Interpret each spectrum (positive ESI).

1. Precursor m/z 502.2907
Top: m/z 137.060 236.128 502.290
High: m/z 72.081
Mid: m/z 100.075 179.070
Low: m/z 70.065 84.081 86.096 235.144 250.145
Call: Ion C27H40N3O6+, likely [M+H]+ of C27H39N3O6; structure open. Eluted at 4.0 min.
Peak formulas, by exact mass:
70.065 C4H8N+
72.081 C4H10N+
84.081 C5H10N+
86.096 C5H12N+
100.075 C5H10NO+
137.060 C8H9O2+
179.070 C10H11O3+
235.144 C13H19N2O2+
236.128 C13H18NO3+
502.290 C27H40N3O6+ precursor
Possible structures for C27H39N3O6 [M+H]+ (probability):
COc1cc(CCC(=O)NCCCCNCCCNC(=O)CCc2ccc(O)c(OC)c2)ccc1O (in silico) (0.16)
COc1ccc(CCC(=O)NCCCCNCCCNC(=O)CCc2ccc(OC)c(O)c2)cc1O (in silico) (0.03)
other (0.81)

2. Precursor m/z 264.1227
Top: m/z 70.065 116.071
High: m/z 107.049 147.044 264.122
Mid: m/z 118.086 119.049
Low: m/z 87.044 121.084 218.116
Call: The ion is C14H18NO4+. Eluted at 4.1 min.
Peak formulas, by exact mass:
70.065 C4H8N+
87.044 C4H7O2+
107.049 C7H7O+
116.071 C5H10NO2+
118.086 C5H12NO2+
119.049 C8H7O+
147.044 C9H7O2+
264.122 C14H18NO4+ precursor

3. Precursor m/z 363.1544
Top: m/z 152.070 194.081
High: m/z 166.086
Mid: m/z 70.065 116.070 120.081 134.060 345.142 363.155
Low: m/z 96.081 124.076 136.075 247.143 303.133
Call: Ion C18H23N2O6+, likely [M+H]+ of C18H22N2O6; structure open. Eluted at 4.0 min.
Peak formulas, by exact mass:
70.065 C4H8N+
96.081 C6H10N+
116.070 C5H10NO2+
120.081 C8H10N+
124.076 C7H10NO+
134.060 C8H8NO+
136.075 C8H10NO+
152.070 C8H10NO2+
166.086 C9H12NO2+
194.081 C10H12NO3+
247.143 C14H19N2O2+
303.133 C16H19N2O4+ (loss of C2H4O2)
363.155 C18H23N2O6+ precursor

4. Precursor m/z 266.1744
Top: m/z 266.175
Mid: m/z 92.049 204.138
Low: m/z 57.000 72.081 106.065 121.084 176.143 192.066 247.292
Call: Ion C15H24NO3+, likely [M+H]+ of C15H23NO3; structure open. Eluted at 3.8 min.
Peak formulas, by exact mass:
72.081 C4H10N+
92.049 C6H6N+
106.065 C7H8N+
176.143 C12H18N+ (loss of C3H6O3)
204.138 C13H18NO+ (loss of C2H6O2)
266.175 C15H24NO3+ precursor
Possible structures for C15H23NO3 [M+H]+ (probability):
O=C(CCCCCCCc1cccnc1)OCCO (in silico) (0.20)
other (0.80)

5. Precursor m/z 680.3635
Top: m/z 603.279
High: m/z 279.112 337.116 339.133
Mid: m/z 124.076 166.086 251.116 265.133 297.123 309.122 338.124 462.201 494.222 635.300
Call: Unknown. Eluted at 5.1 min.

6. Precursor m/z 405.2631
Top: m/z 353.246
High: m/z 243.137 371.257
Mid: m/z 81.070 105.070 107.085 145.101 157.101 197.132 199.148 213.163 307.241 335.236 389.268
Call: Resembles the [M+H]+ spectrum of 3-alpha-7-beta-12-keto (CC(CCC(=O)O)C1CCC2C3C(O)CC4CC(O)CCC4(C)C3CC(=O)C12C, m/z 407.2792); the precursor differs by -H2. (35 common, 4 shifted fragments) Formula C24H36O5, [M+H]+. Suggests two fewer hydrogens (one more ring or double bond). Treat the relationship as a lead only. Eluted at 5.7 min.
Peak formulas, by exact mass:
81.070 C6H9+
105.070 C8H9+
107.085 C8H11+
145.101 C11H13+
157.101 C12H13+
197.132 C15H17+
199.148 C15H19+
213.163 C16H21+
243.137 C16H19O2+
307.241 C23H31+ (loss of CH6O5)

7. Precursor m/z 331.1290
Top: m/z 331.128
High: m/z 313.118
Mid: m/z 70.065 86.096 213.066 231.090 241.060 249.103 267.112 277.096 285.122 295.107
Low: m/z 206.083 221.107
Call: Tentative composition C17H19N2O5+. Eluted at 3.7 min.
Peak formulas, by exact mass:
70.065 C4H8N+
86.096 C5H12N+
206.083 C14H10N2+•
213.066 C12H9N2O2+
221.107 C15H13N2+
241.060 C13H9N2O3+ (loss of C4H10O2)
249.103 C16H13N2O+ (loss of CH6O4)
267.112 C16H15N2O2+ (loss of CH2O2 + H2O)
277.096 C17H13N2O2+ (loss of 3 H2O)
295.107 C17H15N2O3+ (loss of 2 H2O)
313.118 C17H17N2O4+ (loss of H2O)
331.128 C17H19N2O5+ precursor
Possible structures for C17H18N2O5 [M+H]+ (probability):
CC(O)C(O)CC(O)c1nc(C(=O)O)cc2c1[nH]c1ccccc12 (in silico) (0.05)
O=C(O)c1cc2c([nH]c3ccccc32)c(C(O)CCC(O)CO)n1 (in silico) (0.03)
O=C(O)CCCc1[nH]c2ccnc3c2c1C1=CCC(O)C1OC3O (0.03)
other (0.89)

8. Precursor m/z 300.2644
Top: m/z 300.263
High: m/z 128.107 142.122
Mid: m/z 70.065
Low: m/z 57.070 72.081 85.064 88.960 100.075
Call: The ion is C16H34N3O2+. Eluted at 4.0 min.
Peak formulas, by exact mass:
57.070 C4H9+
70.065 C4H8N+
72.081 C4H10N+
85.064 C5H9O+
100.075 C5H10NO+
128.107 C7H14NO+
142.122 C8H16NO+
300.263 C16H34N3O2+ precursor

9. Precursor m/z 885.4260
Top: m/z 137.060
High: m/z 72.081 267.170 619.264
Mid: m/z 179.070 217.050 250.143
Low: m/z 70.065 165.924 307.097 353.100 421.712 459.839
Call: Not annotated. Eluted at 5.2 min.

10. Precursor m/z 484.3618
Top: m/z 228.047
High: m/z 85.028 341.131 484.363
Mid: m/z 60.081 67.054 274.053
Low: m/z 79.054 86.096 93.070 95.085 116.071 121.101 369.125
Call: Lipid: CAR 20:2;O2 (C27H49NO6, [M+H]+). Eluted at 6.3 min.
Peak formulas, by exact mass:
60.081 C3H10N+
67.054 C5H7+
79.054 C6H7+
85.028 C4H5O2+
86.096 C5H12N+
93.070 C7H9+
95.085 C7H11+
116.071 C5H10NO2+
121.101 C9H13+
484.363 C27H50NO6+ precursor

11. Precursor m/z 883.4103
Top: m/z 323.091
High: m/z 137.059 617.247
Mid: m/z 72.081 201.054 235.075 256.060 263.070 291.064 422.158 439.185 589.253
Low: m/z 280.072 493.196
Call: No confident match or formula. Eluted at 5.0 min.

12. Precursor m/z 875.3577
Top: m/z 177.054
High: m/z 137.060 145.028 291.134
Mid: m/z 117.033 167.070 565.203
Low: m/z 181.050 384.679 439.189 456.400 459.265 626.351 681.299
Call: No annotation. Eluted at 5.4 min.

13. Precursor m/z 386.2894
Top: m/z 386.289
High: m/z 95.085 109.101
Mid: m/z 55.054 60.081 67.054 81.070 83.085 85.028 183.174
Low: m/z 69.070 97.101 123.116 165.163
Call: The ion is C21H40NO5+. Class: Fatty Acyls. Eluted at 6.0 min.
Peak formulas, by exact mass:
55.054 C4H7+
60.081 C3H10N+
67.054 C5H7+
69.070 C5H9+
81.070 C6H9+
83.085 C6H11+
85.028 C4H5O2+
95.085 C7H11+
97.101 C7H13+
109.101 C8H13+
123.116 C9H15+
165.163 C12H21+
183.174 C12H23O+
386.289 C21H40NO5+ precursor

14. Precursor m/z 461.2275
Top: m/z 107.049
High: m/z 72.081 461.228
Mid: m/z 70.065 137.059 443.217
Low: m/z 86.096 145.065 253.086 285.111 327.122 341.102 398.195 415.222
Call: C24H33N2O7+ fits the precursor and fragments; [M+H]+ of C24H32N2O7. Structure not assigned. Eluted at 3.9 min.
Peak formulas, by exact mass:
70.065 C4H8N+
72.081 C4H10N+
86.096 C5H12N+
107.049 C7H7O+
137.059 C8H9O2+
145.065 C10H9O+
253.086 C16H13O3+
285.111 C17H17O4+
327.122 C19H19O5+
398.195 C23H28NO5+ (loss of CH5NO2)
415.222 C23H31N2O5+ (loss of CH2O2)
443.217 C24H31N2O6+ (loss of H2O)
461.228 C24H33N2O7+ precursor

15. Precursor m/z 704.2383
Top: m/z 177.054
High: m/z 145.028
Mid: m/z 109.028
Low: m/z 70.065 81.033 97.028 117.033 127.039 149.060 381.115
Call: Ion C30H42NO18+, likely [M+NH4]+ of C30H38O18; structure open. Eluted at 4.9 min.
Peak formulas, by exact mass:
81.033 C5H5O+
97.028 C5H5O2+
109.028 C6H5O2+
117.033 C8H5O+
127.039 C6H7O3+
145.028 C9H5O2+
149.060 C9H9O2+
177.054 C10H9O3+
Possible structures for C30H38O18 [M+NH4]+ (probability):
COc1cc(C=CC(=O)OCC2OC(COC(C)=O)(OC3OC(COC(C)=O)C(OC(C)=O)C(O)C3OC(C)=O)C(O)C2O)ccc1O (0.08)
COc1cc(C=CC(=O)OC2C(O)C(CO)OC2(COC(C)=O)OC2OC(COC(C)=O)C(O)C(OC(C)=O)C2OC(C)=O)ccc1O (0.06)
COc1cc(C=CC(=O)OC2C(O)C(CO)OC2(COC(C)=O)OC2OC(COC(C)=O)C(OC(C)=O)C(OC(C)=O)C2O)ccc1O (in silico) (0.04)
other (0.82)

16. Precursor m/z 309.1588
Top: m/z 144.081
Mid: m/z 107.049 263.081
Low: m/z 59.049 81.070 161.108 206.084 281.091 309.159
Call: Ion C19H21N2O2+, likely [M+H]+ of C19H20N2O2; structure open. Eluted at 5.2 min.
Peak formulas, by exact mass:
59.049 C3H7O+
81.070 C6H9+
107.049 C7H7O+
144.081 C10H10N+
161.108 C10H13N2+
309.159 C19H21N2O2+ precursor
Possible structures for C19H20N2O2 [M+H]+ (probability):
3-(4-hydroxyphenyl)-N-[2-(1H-indol-3-yl)ethyl]propanamide, O=C(CCc1ccc(O)cc1)NCCc1c[nH]c2ccccc12 (in silico) (0.17)
other (0.83)

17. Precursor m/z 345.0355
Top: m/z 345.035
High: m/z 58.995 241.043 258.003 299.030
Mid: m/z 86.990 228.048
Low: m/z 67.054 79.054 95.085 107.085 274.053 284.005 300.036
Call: Ion C16H13N2O3S2+, likely [M+H]+ of C16H12N2O3S2; structure open. Eluted at 5.9 min.
Peak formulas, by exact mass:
58.995 C2H3S+
67.054 C5H7+
79.054 C6H7+
86.990 C3H3OS+
228.048 C13H10NOS+
241.043 C13H9N2OS+
258.003 C13H8NOS2+ (loss of C3H5NO2)
274.053 C14H12NO3S+ (loss of C2HNS)
299.030 C15H11N2OS2+ (loss of CH2O2)
345.035 C16H13N2O3S2+ precursor
Possible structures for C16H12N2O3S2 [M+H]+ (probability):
COc1ccc2c(ccc3nc(C4=NC(C(=O)O)CS4)sc32)c1 (in silico) (0.14)
O=C(O)C1CSC(C2=NC3=CC(C=c4cc(O)ccc4=C3)S2)=N1 (0.03)
other (0.83)

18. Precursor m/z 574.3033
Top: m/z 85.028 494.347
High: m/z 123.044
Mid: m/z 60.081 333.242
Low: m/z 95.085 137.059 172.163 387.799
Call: Ion C28H48NO9S+, likely [M+H]+ of C28H47NO9S; structure open. Eluted at 6.1 min.
Peak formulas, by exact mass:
60.081 C3H10N+
85.028 C4H5O2+
95.085 C7H11+
123.044 C7H7O2+
137.059 C8H9O2+
333.242 C21H33O3+
494.347 C28H48NO6+ (loss of SO3)
Possible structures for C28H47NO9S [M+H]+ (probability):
C[N+](C)(C)CC(CC(=O)[O-])OC(=O)CCCCCCCCCCCCCCc1cc(O)cc(OS(=O)(=O)O)c1 (in silico) (0.22)
other (0.78)

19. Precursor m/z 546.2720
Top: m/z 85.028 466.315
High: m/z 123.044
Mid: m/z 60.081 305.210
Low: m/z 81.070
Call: Ion C26H44NO9S+, likely [M+H]+ of C26H43NO9S; structure open. Eluted at 5.6 min.
Peak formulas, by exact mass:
60.081 C3H10N+
81.070 C6H9+
85.028 C4H5O2+
123.044 C7H7O2+
305.210 C19H29O3+
466.315 C26H44NO6+ (loss of SO3)
Possible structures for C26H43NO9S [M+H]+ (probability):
C[N+](C)(C)CC(CC(=O)[O-])OC(=O)CCCCCCCCCCCCc1cc(O)cc(OS(=O)(=O)O)c1 (in silico) (0.22)
other (0.78)

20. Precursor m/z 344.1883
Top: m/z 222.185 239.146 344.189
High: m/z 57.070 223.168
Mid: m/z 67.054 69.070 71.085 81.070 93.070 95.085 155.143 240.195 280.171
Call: Ion C17H30NO4S+, likely [M+H]+ of C17H29NO4S; structure open. Class: Carboxylic acids and derivatives. Eluted at 5.8 min.
Peak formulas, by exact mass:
57.070 C4H9+
67.054 C5H7+
69.070 C5H9+
71.085 C5H11+
81.070 C6H9+
93.070 C7H9+
95.085 C7H11+
155.143 C10H19O+
222.185 C14H24NO+
223.168 C14H23O2+
239.146 C14H23OS+
240.195 C14H26NO2+
280.171 C16H26NOS+ (loss of CH2O2 + H2O)
344.189 C17H30NO4S+ precursor

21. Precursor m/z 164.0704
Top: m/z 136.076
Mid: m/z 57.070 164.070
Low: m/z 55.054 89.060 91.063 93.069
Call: The ion is C9H10NO2+. Eluted at 4.7 min.
Peak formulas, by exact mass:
55.054 C4H7+
93.069 C7H9+ (loss of C2HNO2)
136.076 C8H10NO+ (loss of CO)
164.070 C9H10NO2+ precursor

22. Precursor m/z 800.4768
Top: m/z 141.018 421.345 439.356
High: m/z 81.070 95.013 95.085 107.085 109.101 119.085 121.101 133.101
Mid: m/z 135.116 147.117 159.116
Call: Ion C41H70NO14+, likely [M+NH4]+ of C41H66O14; structure open. Eluted at 4.9 min.
Peak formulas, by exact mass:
81.070 C6H9+
95.013 C5H3O2+
95.085 C7H11+
107.085 C8H11+
109.101 C8H13+
119.085 C9H11+
121.101 C9H13+
133.101 C10H13+
135.116 C10H15+
141.018 C6H5O4+
147.117 C11H15+
159.116 C12H15+
421.345 C30H45O+
439.356 C30H47O2+

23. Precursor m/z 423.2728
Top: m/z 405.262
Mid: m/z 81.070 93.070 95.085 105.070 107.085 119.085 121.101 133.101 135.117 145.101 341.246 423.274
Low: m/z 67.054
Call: Level 3: related to the [M+H]+ ion of a known compound, CC(CCC(=O)O)C1CCC2C3CC(=O)C4CC(O)CCC4(C)C3CCC12C, with +O2 (+31.9898 Da). (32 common, 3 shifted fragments) Formula C24H38O6, [M+H]+. Treat the relationship as a lead only. Eluted at 5.8 min.
Peak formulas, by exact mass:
81.070 C6H9+
93.070 C7H9+
95.085 C7H11+
105.070 C8H9+
107.085 C8H11+
119.085 C9H11+
121.101 C9H13+
133.101 C10H13+
135.117 C10H15+
145.101 C11H13+
405.262 C24H37O5+ (loss of H2O)
423.274 C24H39O6+ precursor

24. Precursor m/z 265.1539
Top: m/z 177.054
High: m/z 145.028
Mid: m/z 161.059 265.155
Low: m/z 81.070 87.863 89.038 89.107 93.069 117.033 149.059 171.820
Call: C14H20N2O3, [M+H]+: Feruloylputrescine or an isomer (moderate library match). COc1cc(C=CC(=O)NCCCCN)ccc1O. Eluted at 4.8 min.
Peak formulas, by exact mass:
89.038 C7H5+
89.107 C4H13N2+
117.033 C8H5O+
145.028 C9H5O2+
149.059 C9H9O2+
177.054 C10H9O3+ (loss of C4H12N2)
265.155 C14H21N2O3+ precursor

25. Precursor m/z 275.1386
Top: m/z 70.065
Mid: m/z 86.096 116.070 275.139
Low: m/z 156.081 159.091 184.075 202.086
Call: Ion C15H19N2O3+, likely [M+H]+ of C15H18N2O3; structure open. Eluted at 3.8 min.
Peak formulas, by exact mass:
70.065 C4H8N+
86.096 C5H12N+
116.070 C5H10NO2+
156.081 C11H10N+
159.091 C10H11N2+
184.075 C12H10NO+ (loss of C3H9NO2)
202.086 C12H12NO2+ (loss of C3H7NO)
275.139 C15H19N2O3+ precursor

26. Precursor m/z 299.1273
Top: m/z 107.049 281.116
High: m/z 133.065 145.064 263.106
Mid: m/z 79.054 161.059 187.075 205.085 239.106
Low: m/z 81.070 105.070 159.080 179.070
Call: [M+H]+ of C18H18O4. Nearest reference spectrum Enterolactone, O=C1OCC(Cc2cccc(O)c2)C1Cc1cccc(O)c1; the fit is partial, so an isomer is as likely. Eluted at 4.4 min.
Peak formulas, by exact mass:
107.049 C7H7O+
133.065 C9H9O+
145.064 C10H9O+
159.080 C11H11O+
161.059 C10H9O2+
179.070 C10H11O3+
187.075 C12H11O2+
205.085 C12H13O3+ (loss of C6H6O)
239.106 C16H15O2+ (loss of C2H4O2)
263.106 C18H15O2+ (loss of 2 H2O)
281.116 C18H17O3+ (loss of H2O)

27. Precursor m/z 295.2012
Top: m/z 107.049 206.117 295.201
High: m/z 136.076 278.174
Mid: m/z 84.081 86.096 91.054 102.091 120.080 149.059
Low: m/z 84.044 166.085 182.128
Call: The ion is C16H27N2O3+. Eluted at 3.3 min.
Peak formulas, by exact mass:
84.044 C4H6NO+
84.081 C5H10N+
86.096 C5H12N+
91.054 C7H7+
102.091 C5H12NO+
107.049 C7H7O+
120.080 C8H10N+
136.076 C8H10NO+
149.059 C9H9O2+
166.085 C9H12NO2+
206.117 C12H16NO2+ (loss of C4H11NO)
278.174 C16H24NO3+ (loss of NH3)
295.201 C16H27N2O3+ precursor

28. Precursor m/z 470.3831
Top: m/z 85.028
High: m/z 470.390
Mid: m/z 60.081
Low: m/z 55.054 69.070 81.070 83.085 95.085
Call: CAR 20:1;O, C27H51NO5, [M+H]+; acylcarnitine by its class-specific fragments. Only the carbons, unsaturation and extra oxygens of the chain are known. Eluted at 6.4 min.
Peak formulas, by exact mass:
55.054 C4H7+
60.081 C3H10N+
69.070 C5H9+
81.070 C6H9+
83.085 C6H11+
85.028 C4H5O2+
95.085 C7H11+

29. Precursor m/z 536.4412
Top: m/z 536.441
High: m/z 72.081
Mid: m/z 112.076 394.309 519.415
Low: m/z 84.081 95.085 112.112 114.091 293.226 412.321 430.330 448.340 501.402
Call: Ion C31H58N3O4+, likely [M+H]+ of C31H57N3O4; structure open. Eluted at 4.7 min.
Peak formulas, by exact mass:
72.081 C4H10N+
84.081 C5H10N+
95.085 C7H11+
112.076 C6H10NO+
112.112 C7H14N+
114.091 C6H12NO+
293.226 C22H29+
448.340 C27H46NO4+ (loss of C4H12N2)
519.415 C31H55N2O4+ (loss of NH3)
536.441 C31H58N3O4+ precursor

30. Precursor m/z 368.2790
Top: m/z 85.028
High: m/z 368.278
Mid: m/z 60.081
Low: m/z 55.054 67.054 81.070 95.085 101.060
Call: The ion is C21H38NO4+. Class: Fatty Acyls. Eluted at 6.1 min.
Peak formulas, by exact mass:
55.054 C4H7+
60.081 C3H10N+
67.054 C5H7+
81.070 C6H9+
85.028 C4H5O2+
95.085 C7H11+
101.060 C5H9O2+
368.278 C21H38NO4+ precursor

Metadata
Organism or sample type: Mus musculus
Acquired on: Q Exactive
Preparation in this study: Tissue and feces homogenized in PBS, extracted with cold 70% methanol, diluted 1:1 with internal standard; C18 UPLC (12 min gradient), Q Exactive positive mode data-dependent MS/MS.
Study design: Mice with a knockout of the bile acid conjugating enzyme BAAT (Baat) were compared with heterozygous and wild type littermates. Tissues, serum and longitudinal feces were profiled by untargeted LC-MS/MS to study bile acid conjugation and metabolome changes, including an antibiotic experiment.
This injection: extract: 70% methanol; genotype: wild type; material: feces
Project: BAAT knockout mouse metabolome
